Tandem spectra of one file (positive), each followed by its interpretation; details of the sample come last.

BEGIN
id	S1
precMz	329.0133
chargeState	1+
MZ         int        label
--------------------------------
88.0395    9999       C3H6NO2+
89.0599    554        C4H9O2+
90.0632    273
117.0547   2018       C5H9O3+
118.0581   1221
133.0862   322
134.0891   211
145.0523   263
214.0739   769
223.9708   7963       C9H7BrNO+
232.9711   236
250.9817   369
265.9811   222
292.9922   1587       C12H10BrN2O2+
293.9765   217
294.0996   311
294.1374   210
311.0026   282
312.1098   263
312.1451   217
312.1737   509
329.0131   875        C12H14BrN2O4+ (precursor)
END
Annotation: Likely formula C12H13BrN2O4 ([M+H]+, ion C12H14BrN2O4+). Likely class: Carboxylic acids and derivatives. Retention 3.7 min.

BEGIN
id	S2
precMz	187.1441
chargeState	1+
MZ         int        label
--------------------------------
79.0545    470        C6H7+
83.0857    556        C6H11+
93.0700    265
97.1013    1316       C7H13+
107.0856   2074       C8H11+
124.1123   821        C8H14N+
125.0962   2010       C8H13O+
135.0805   1827
142.1228   1361       C8H16NO+
152.1071   1216       C9H14NO+
153.0912   1555
169.0430   208
170.1177   9999       C9H16NO2+
187.1438   344        C9H19N2O2+ (precursor)
END
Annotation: Composition C9H19N2O2+; not identified further. Retention 2.8 min.
Chance of each structure for C9H18N2O2 [M+H]+: 0.37 nonanediamide, NC(=O)CCCCCCCC(N)=O | 0.63 something else

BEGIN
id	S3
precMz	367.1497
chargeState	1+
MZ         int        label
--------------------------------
124.0760   948        C7H10NO+
164.0708   1439       C9H10NO2+
201.0909   893        C13H13O2+
215.1061   898        C14H15O2+
257.1187   888
275.1017   1140
289.1162   1721       C12H19NO7+•
303.1293   1339
304.1180   1122       C16H18NO5+
307.1295   1940       C15H19N2O5+
317.1133   2205       C16H17N2O5+
321.1434   1697
322.1302   1332
331.1259   1617
332.1160   1725
335.1245   4516       C16H19N2O6+
349.0998   940
349.1389   7317       C17H21N2O6+
349.1773   1354
350.1247   4023       C17H20NO7+
350.1666   1015
367.1492   9999       C17H23N2O7+ (precursor)
END
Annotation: Composition C17H23N2O7+; not identified further. Retention 3.1 min.

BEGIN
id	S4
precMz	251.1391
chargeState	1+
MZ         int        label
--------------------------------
88.0394    1556       C3H6NO2+
146.0602   6718       C9H8NO+
177.1022   249
188.1068   199
189.1396   306        C12H17N2+
190.0869   171
191.0825   249
205.0986   274
205.1346   450        C12H17N2O+
206.0814   182
206.1170   278        C12H16NO2+
207.1133   209
215.0831   368
215.1191   371        C13H15N2O+
219.0774   183
219.1133   398        C12H15N2O2+
223.1449   244
233.0927   1609
233.1290   1483       C13H17N2O2+
234.0751   266
234.1103   311
251.1401   9999       C13H19N2O3+ (precursor)
END
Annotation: Composition C13H19N2O3+; not identified further. Retention 2.1 min.

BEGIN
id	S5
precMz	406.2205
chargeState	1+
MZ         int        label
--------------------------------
89.0599    9999       C4H9O2+
107.0259   9184       C4H8ClO+
109.0650   321
133.0861   6782       C6H13O3+
151.0522   6718       C6H12ClO2+
177.1124   1623       C8H17O4+
195.0786   3881       C8H16ClO3+
207.1145   381
233.0811   352
239.1076   426
247.0960   348
251.0908   335
293.1024   503
311.1122   433
321.0967   353
325.1294   453
339.1072   464
345.1681   344
353.1210   438
371.1332   360
389.1962   3818
406.2180   1579       C16H37ClNO8+ (precursor)
END
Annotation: Likely formula C16H33ClO8 ([M+NH4]+, ion C16H37ClNO8+). Retention 4.9 min.
Chance of each structure for C16H33ClO8 [M+NH4]+: 0.47 OCCOCCOCCOCCOCCOCCOCCOCCCl | 0.53 something else

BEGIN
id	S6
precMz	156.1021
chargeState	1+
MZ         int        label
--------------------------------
79.0546    821        C6H7+
83.0858    9623       C6H11+
85.1014    636        C6H13+
86.0602    448
86.0966    2424
91.0543    414        C7H7+
93.0700    2778       C7H9+
95.0493    366        C6H7O+
95.0856    1977       C7H11+
97.0650    677        C6H9O+
103.0543   301
110.0966   3047       C7H12N+
111.0806   9999       C7H11O+
121.0649   1463
124.0758   259        C7H10NO+
128.1071   3962       C7H14NO+
129.0911   388        C7H13O2+
138.0915   1809       C8H12NO+
139.0755   5859       C8H11O2+
156.1021   2500       C8H14NO2+ (precursor)
END
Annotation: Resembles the [M+H-H2O]+ spectrum of Norepinephrine (NCC(O)c1ccc(O)c(O)c1, m/z 152.0706); the precursor differs by +H4. Ion formula C8H14NO2+. The scaffold is a hypothesis. Retention 4.4 min.

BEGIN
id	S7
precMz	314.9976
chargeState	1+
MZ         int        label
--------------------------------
103.0390   220
130.1594   201
145.0526   301
223.9709   9999       C9H7BrNO+
252.1223   216
280.0842   236
280.1203   370
298.0941   321
298.1309   503
314.9981   718        C11H12BrN2O4+ (precursor)
END
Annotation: Composition C11H12BrN2O4+; not identified further. Retention 2.7 min.

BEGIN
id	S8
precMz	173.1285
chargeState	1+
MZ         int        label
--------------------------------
83.0857    1910       C6H11+
86.0966    440        C5H12N+
93.0700    322
95.0492    223
95.0856    478        C7H11+
97.0285    293
97.0650    255
100.0758   699        C5H10NO+
100.1122   330
110.0966   632        C7H12N+
111.0806   3291       C7H11O+
113.0598   392
117.1024   211
121.0649   319
128.1071   2968       C7H14NO+
128.1434   225
138.0915   1666       C8H12NO+
139.0755   8183
156.0675   222
156.1021   9999       C8H14NO2+
157.0860   630
173.1288   707        C8H17N2O2+ (precursor)
END
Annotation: Composition C8H17N2O2+; not identified further. Retention 1.9 min.
Chance of each structure: 0.09 Octanediamide, NC(=O)CCCCCCC(N)=O as [M+H]+ | 0.05 Bemegride, CCC1(C)CC(=O)NC(=O)C1 as [M+NH4]+ | 0.86 something else

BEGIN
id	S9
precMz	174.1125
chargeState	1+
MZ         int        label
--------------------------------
79.0544    879        C6H7+
81.0700    278
87.0805    309
96.0808    1763       C6H10N+
97.0649    1561       C6H9O+
111.0805   4890       C7H11O+
114.0914   3249       C6H12NO+
124.0758   1323       C7H10NO+
125.0598   9999       C7H9O2+
129.0910   1373       C7H13O2+
142.0863   9237       C7H12NO2+
143.0703   8559       C7H11O3+
157.0860   810        C8H13O3+
160.0967   278
END
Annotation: Likely formula C8H15NO3 ([M+H]+, ion C8H16NO3+). Retention 3.4 min.

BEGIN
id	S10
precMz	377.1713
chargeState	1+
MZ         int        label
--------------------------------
243.1154   231
253.0994   220
271.1077   277
281.0925   409        C16H13N2O3+
285.1235   618        C16H17N2O3+
313.1182   577        C17H17N2O4+
314.1267   1404       C17H18N2O4+•
317.1499   5283       C17H21N2O4+
342.1275   223
345.1450   9999       C18H21N2O5+
359.1162   235
359.1645   257
377.1711   6572       C19H25N2O6+ (precursor)
END
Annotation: Likely formula C19H24N2O6 ([M+H]+, ion C19H25N2O6+). Retention 3.8 min.

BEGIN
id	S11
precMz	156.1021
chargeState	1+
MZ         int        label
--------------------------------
79.0545    778        C6H7+
83.0857    9584       C6H11+
85.1013    569        C6H13+
86.0602    349
86.0966    2463
91.0543    425        C7H7+
93.0700    2773       C7H9+
95.0492    422        C6H7O+
95.0856    1817       C7H11+
97.0649    819        C6H9O+
103.0543   287
110.0966   3027       C7H12N+
111.0806   9999       C7H11O+
121.0649   1418
128.1071   3601       C7H14NO+
129.0912   373        C7H13O2+
138.0914   1870       C8H12NO+
139.0755   5839       C8H11O2+
156.1021   2795       C8H14NO2+ (precursor)
END
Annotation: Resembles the [M+H-H2O]+ spectrum of Norepinephrine (NCC(O)c1ccc(O)c(O)c1, m/z 152.0706); the precursor differs by +H4. That gives C8H14NO2+. The scaffold is a hypothesis. Retention 3.1 min.

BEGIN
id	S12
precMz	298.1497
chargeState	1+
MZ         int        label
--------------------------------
87.0442    546        C4H7O2+
103.0391   1567       C4H7O3+
103.0754   2079       C5H11O2+
117.0547   9999       C5H9O3+
161.0811   530        C7H13O4+
223.1178   906        C9H19O6+
235.1174   451        C10H19O6+
280.1183   380
281.1223   373
END
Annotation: Composition C11H24NO8+; not identified further. Retention 3.4 min.

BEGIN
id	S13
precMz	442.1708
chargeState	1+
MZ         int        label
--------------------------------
241.1227   2925       C16H17O2+
301.1074   3459       C17H17O5+
301.1436   2793       C18H21O4+
315.1229   3574       C18H19O5+
329.1020   3396       C18H17O6+
329.1389   3357       C19H21O5+
333.1337   3095       C18H21O6+
343.1176   3198       C19H19O6+
343.1544   4702
347.1125   3833       C18H19O7+
347.1500   2866       C19H23O6+
361.1279   5444       C19H21O7+
361.1656   5234
371.1495   3938
375.1071   3130       C19H19O8+
379.1388   5014       C19H23O8+
389.1217   4890
389.1604   7128
393.1115   3049
407.1330   9999       C20H23O9+
407.1728   7065
425.1361   5546
END
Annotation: Likely formula C20H24O10 ([M+NH4]+, ion C20H28NO10+). Retention 4.8 min.

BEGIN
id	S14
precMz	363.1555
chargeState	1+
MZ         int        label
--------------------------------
229.0977   592        C13H13N2O2+
257.0925   598        C14H13N2O3+
271.1086   291
281.0919   314
299.1022   276
303.1344   3181       C16H19N2O4+
313.1180   277
316.1051   202
317.1483   216
331.1291   9999       C17H19N2O5+
345.1072   232
345.1444   464        C18H21N2O5+
363.1556   5302       C18H23N2O6+ (precursor)
END
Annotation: Likely formula C18H22N2O6 ([M+H]+, ion C18H23N2O6+). Retention 3.2 min.

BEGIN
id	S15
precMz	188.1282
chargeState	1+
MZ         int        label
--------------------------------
79.0544    242
83.0856    5615       C6H11+
86.0965    383
93.0699    582        C7H9+
95.0855    561        C7H11+
97.0648    225
110.0965   763        C7H12N+
111.0804   6528       C7H11O+
121.0648   451        C8H9O+
128.1069   3181       C7H14NO+
129.0909   373
138.0913   2014       C8H12NO+
139.0753   9999       C8H11O2+
143.1066   616        C8H15O2+
156.1019   8876       C8H14NO2+
157.0859   2058       C8H13O3+
171.1015   343
174.1124   4580       C8H16NO3+
188.1281   203        C9H18NO3+ (precursor)
END
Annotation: Likely formula C9H17NO3 ([M+H]+, ion C9H18NO3+). Likely class: Fatty Acyls. Retention 4.4 min.
Chance of each structure for C9H17NO3 [M+H]+: 0.35 methyl 8-amino-8-oxooctanoate, COC(=O)CCCCCCC(N)=O | 0.04 9-amino-9-oxononanoic acid, NC(=O)CCCCCCCC(=O)O | 0.61 something else

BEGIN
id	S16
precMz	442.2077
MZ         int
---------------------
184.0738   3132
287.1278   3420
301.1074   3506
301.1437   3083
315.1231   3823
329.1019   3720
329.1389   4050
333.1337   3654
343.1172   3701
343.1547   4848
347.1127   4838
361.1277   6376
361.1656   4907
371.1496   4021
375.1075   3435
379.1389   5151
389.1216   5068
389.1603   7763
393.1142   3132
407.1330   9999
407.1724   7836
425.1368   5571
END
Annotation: No annotation. Retention 4.8 min.

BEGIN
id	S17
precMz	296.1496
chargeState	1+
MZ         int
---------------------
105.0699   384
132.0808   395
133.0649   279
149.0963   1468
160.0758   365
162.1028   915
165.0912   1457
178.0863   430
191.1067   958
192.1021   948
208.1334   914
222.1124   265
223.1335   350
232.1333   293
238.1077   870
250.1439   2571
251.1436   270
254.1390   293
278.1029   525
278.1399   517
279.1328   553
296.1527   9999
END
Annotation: Not annotated. Retention 3.1 min.

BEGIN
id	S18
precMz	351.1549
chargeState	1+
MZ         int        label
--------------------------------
124.0757   233        C7H10NO+
152.0705   221        C8H10NO2+
273.1224   383
277.1174   291
287.1359   276
288.1231   334        C16H18NO4+
289.1549   310        C16H21N2O3+
291.1338   373        C15H19N2O4+
301.1188   536        C16H17N2O4+
305.1112   261
305.1495   514        C16H21N2O4+
306.1364   209
307.1648   255        C16H23N2O4+
315.0956   233
315.1329   594
316.1180   326        C17H18NO5+
319.0927   237
319.1291   1699       C16H19N2O5+
333.1070   774
333.1446   2866       C17H21N2O5+
334.1343   843
351.1556   9999       C17H23N2O6+ (precursor)
END
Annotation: Best ion formula, uncertain: C17H23N2O6+. Retention 3.0 min.

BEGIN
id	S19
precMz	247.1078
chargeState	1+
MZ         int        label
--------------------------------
83.0493    108
95.0491    153
109.0652   117
111.0552   115
124.0870   210
151.0753   136
169.0864   122
174.0788   438
175.0874   108
179.0711   123
187.0863   177
201.1033   654        C12H13N2O+
202.0648   1154
203.1180   200        C12H15N2O+
203.1548   119
205.0736   128
219.1128   130
229.0636   447
229.0975   4726       C13H13N2O2+
229.1313   421
230.0817   103
247.1080   9999       C13H15N2O3+ (precursor)
END
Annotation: Composition C13H15N2O3+; not identified further. Retention 2.3 min.

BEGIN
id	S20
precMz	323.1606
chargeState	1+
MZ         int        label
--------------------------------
84.0446    1621       C4H6NO+
98.0602    736        C5H8NO+
120.0810   9999       C8H10N+
121.0650   713        C8H9O+
144.0656   617        C6H10NO3+
163.0755   647        C10H11O2+
180.1021   6830       C10H14NO2+
186.0917   448        C12H12NO+
189.0910   358
217.1210   384
245.1275   671
246.1127   987        C14H16NO3+
249.0898   352
263.1390   1099       C14H19N2O3+
281.1498   1157       C14H21N2O4+
287.1291   410
291.0964   410
291.1338   1606       C15H19N2O4+
305.1077   448
305.1478   1688
306.1337   1420       C16H20NO5+
323.1601   3576       C16H23N2O5+ (precursor)
END
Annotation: Likely formula C16H22N2O5 ([M+H]+, ion C16H23N2O5+). Retention 4.3 min.
Chance of each structure for C16H22N2O5 [M+H]+: 0.19 COC(=O)C(N)CCC(=O)NC(Cc1ccccc1)C(=O)OC (in silico) | 0.81 something else

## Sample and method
Source given for the study: Ocean Environmental Samples
Mass spectrometer: Q Exactive
Method: Q Exactive LC-MS
Study: 220420 PlumesBlooms EnvMetabOrbi
Accession: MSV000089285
